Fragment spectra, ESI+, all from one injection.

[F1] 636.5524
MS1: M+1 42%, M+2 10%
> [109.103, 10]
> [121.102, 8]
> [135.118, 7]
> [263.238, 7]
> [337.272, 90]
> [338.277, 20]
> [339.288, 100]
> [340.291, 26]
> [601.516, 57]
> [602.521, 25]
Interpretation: diacylglycerol; DG 18:1_18:2; C39H70O5; [M+NH4]+. Double-bond positions are not determined. RT 317 s. CE 20.
Peaks:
  263.238 = C18H31O+
  337.272 = C21H37O3+
  339.288 = C21H39O3+
  601.516 = C39H69O4+ (loss of H2O + NH3)

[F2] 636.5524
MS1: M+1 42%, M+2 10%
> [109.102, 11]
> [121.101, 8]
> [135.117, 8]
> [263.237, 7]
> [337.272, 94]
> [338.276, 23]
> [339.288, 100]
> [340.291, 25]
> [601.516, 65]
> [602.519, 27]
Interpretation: DG 18:1_18:2, C39H70O5, [M+NH4]+; diacylglycerol by its class-specific fragments. RT 318 s. CE 20.
Peaks:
  109.102 = C8H13+
  263.237 = C18H31O+
  337.272 = C21H37O3+
  339.288 = C21H39O3+
  601.516 = C39H69O4+ (loss of H2O + NH3)

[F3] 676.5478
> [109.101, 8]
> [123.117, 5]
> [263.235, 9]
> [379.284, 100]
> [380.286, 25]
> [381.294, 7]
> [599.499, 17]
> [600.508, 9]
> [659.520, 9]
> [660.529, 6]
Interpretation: Ion formula probably C41H74NO6+. RT 319 s. CE 20.
Peaks:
  109.101 = C8H13+
  379.284 = C23H39O4+
  659.520 = C41H71O6+ (loss of NH3)

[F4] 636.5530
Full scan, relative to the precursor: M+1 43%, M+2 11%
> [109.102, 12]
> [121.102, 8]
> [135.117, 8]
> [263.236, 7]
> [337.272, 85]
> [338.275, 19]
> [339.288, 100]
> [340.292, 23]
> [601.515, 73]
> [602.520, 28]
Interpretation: [M+NH4]+ of DG 18:1_18:2, C39H70O5 (rule-based lipid annotation). Chain lengths come from the fragments; sn-positions and double-bond positions are open. RT 319 s. CE 20.
Peaks:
  109.102 = C8H13+
  263.236 = C18H31O+
  337.272 = C21H37O3+
  339.288 = C21H39O3+
  601.515 = C39H69O4+ (loss of H2O + NH3)

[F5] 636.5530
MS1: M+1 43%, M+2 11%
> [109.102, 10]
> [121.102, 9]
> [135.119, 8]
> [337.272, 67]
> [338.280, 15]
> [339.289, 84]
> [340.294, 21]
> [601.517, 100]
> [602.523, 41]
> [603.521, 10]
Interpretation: Level 3: DG 18:1_18:2 | C39H70O5 | [M+NH4]+. Double-bond positions are not determined. RT 321 s. CE 20.
Peaks:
  109.102 = C8H13+
  337.272 = C21H37O3+
  339.289 = C21H39O3+
  601.517 = C39H69O4+ (loss of H2O + NH3)

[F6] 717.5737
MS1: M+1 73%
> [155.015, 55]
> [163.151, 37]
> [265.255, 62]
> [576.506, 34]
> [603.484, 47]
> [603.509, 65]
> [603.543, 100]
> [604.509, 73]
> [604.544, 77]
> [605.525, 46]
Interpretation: Ion formula C43H77N2O6+; adduct and structure open. Another ion of the same compound would help confirm this. (p = 0.97). RT 321 s. CE 20.
Peaks:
  603.509 = C37H67N2O4+ (loss of C6H10O2)
  604.509 = C41H66NO2+ (loss of C2H11NO4)
  604.544 = C42H70NO+ (loss of CH7NO5)
  605.525 = C37H69N2O4+ (loss of C6H8O2)

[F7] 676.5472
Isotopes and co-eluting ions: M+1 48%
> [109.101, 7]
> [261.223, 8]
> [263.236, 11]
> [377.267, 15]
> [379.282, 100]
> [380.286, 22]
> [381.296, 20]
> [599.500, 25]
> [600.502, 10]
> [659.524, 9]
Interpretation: Ion formula probably C41H74NO6+. RT 322 s. CE 20.
Peaks:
  109.101 = C8H13+
  261.223 = C18H29O+
  263.236 = C18H31O+
  377.267 = C23H37O4+
  379.282 = C23H39O4+
  599.500 = C39H67O4+ (loss of C2H7NO2)
  659.524 = C41H71O6+ (loss of NH3)

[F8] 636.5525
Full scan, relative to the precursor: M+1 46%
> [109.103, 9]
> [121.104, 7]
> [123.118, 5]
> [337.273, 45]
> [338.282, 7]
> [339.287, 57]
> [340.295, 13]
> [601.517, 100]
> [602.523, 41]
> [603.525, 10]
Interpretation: diacylglycerol; DG 18:1_18:2; C39H70O5; [M+NH4]+. RT 322 s. CE 20.
Peaks:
  337.273 = C21H37O3+
  601.517 = C39H69O4+ (loss of H2O + NH3)

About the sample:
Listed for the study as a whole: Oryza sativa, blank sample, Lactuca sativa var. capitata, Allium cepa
Acquired on: Waters Xevo G2 Q-Tof
Sample metadata: tissue: fruit storage parenchyma(fruit flesh); organism: Persea americana
Project: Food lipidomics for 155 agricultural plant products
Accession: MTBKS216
